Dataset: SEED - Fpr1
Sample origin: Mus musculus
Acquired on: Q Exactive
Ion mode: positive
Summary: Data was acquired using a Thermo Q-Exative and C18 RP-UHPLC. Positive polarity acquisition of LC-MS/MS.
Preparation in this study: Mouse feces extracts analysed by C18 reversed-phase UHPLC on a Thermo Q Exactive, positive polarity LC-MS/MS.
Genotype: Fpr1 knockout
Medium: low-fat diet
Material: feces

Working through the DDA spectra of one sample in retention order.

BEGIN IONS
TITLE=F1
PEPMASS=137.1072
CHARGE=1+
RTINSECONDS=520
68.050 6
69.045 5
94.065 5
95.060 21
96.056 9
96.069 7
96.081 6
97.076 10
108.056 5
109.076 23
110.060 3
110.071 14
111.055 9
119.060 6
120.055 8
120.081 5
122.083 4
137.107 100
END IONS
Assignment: C8H13N2+; most likely C8H12N2 as [M+H]+. No structure assigned. (p = 0.93).
Ranked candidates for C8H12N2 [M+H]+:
  2-ethyl-3,5-dimethylpyrazine, CCc1ncc(C)nc1C, p=0.21
  3-Ethyl-2,5-dimethylpyrazine, CCc1nc(C)cnc1C, p=0.10
  something else, p=0.69
Assigned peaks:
  m/z 68.050 C4H6N+
  m/z 69.045 C3H5N2+
  m/z 94.065 C6H8N+
  m/z 95.060 C5H7N2+
  m/z 96.081 C6H10N+
  m/z 97.076 C5H9N2+
  m/z 109.076 C6H9N2+
  m/z 120.081 C8H10N+
  m/z 122.083 C7H10N2+•
  m/z 137.107 C8H13N2+ (precursor)

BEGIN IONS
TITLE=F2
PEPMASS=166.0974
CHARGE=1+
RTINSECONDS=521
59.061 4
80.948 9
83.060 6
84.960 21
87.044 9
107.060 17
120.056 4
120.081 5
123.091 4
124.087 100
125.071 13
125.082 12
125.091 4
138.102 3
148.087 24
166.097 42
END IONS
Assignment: Composition C8H12N3O+; not identified further. (p = 0.96).
Assigned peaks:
  m/z 59.061 C2H7N2+
  m/z 83.060 C4H7N2+
  m/z 107.060 C6H7N2+
  m/z 123.091 C7H11N2+
  m/z 124.087 C6H10N3+
  m/z 125.071 C6H9N2O+
  m/z 148.087 C8H10N3+
  m/z 166.097 C8H12N3O+ (precursor)

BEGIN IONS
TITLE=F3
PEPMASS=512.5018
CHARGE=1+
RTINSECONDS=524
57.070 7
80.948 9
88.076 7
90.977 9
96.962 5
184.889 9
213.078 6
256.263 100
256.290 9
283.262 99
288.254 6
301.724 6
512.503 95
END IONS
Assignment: Composition C32H66NO3+; not identified further. (p = 0.99).
Assigned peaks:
  m/z 57.070 C4H9+
  m/z 88.076 C4H10NO+
  m/z 256.263 C16H34NO+
  m/z 283.262 C18H35O2+
  m/z 288.254 C16H34NO3+
  m/z 512.503 C32H66NO3+ (precursor)

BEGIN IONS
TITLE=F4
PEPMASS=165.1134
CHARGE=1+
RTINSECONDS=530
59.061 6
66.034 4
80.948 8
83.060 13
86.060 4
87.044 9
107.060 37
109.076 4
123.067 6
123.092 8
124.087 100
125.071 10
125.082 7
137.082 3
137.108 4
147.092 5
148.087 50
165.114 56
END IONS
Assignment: Composition C8H13N4+; not identified further. (p = 1.00).
Assigned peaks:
  m/z 59.061 C2H7N2+
  m/z 83.060 C4H7N2+
  m/z 107.060 C6H7N2+
  m/z 109.076 C6H9N2+
  m/z 123.067 C5H7N4+
  m/z 123.092 C7H11N2+
  m/z 124.087 C6H10N3+
  m/z 125.082 C5H9N4+
  m/z 148.087 C8H10N3+
  m/z 165.114 C8H13N4+ (precursor)

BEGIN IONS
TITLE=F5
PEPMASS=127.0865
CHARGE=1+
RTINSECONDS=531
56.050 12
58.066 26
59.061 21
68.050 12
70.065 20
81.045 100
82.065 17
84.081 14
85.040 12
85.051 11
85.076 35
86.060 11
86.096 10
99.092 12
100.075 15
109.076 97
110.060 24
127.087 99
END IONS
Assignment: Composition C6H11N2O+; not identified further. (p = 1.00).
Assigned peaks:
  m/z 56.050 C3H6N+
  m/z 58.066 C3H8N+
  m/z 59.061 C2H7N2+
  m/z 68.050 C4H6N+
  m/z 70.065 C4H8N+
  m/z 81.045 C4H5N2+
  m/z 82.065 C5H8N+
  m/z 84.081 C5H10N+
  m/z 85.040 C3H5N2O+
  m/z 85.076 C4H9N2+
  m/z 86.060 C4H8NO+
  m/z 99.092 C5H11N2+
  m/z 100.075 C5H10NO+
  m/z 109.076 C6H9N2+
  m/z 110.060 C6H8NO+
  m/z 127.087 C6H11N2O+ (precursor)

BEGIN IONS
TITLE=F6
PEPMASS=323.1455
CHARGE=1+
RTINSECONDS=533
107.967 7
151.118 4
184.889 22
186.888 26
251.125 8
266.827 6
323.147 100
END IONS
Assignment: Unknown.

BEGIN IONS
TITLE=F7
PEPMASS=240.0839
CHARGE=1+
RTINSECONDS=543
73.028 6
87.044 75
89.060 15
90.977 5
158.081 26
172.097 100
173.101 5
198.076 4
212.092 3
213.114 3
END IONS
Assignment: Composition C9H15NNaO5+; not identified further. This ion alone may not settle the call. (p = 0.91).
Assigned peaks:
  m/z 73.028 C3H5O2+
  m/z 87.044 C4H7O2+
  m/z 89.060 C4H9O2+
  m/z 158.081 C7H12NO3+
  m/z 172.097 C8H14NO3+

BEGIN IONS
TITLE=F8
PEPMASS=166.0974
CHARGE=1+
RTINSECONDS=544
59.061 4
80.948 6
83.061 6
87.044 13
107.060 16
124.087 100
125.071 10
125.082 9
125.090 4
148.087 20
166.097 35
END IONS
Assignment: Composition C8H12N3O+; not identified further. (p = 0.99).
Assigned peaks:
  m/z 83.061 C4H7N2+
  m/z 107.060 C6H7N2+
  m/z 124.087 C6H10N3+
  m/z 125.071 C6H9N2O+
  m/z 148.087 C8H10N3+
  m/z 166.097 C8H12N3O+ (precursor)

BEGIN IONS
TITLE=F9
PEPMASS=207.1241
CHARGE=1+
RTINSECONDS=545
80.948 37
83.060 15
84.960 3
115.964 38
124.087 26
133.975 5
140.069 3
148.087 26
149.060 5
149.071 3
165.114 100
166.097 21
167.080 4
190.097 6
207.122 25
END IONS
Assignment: Composition C10H15N4O+; not identified further. (p = 0.95).
Assigned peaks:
  m/z 83.060 C4H7N2+
  m/z 124.087 C6H10N3+
  m/z 148.087 C8H10N3+
  m/z 165.114 C8H13N4+
  m/z 166.097 C8H12N3O+
  m/z 190.097 C10H12N3O+
  m/z 207.122 C10H15N4O+ (precursor)
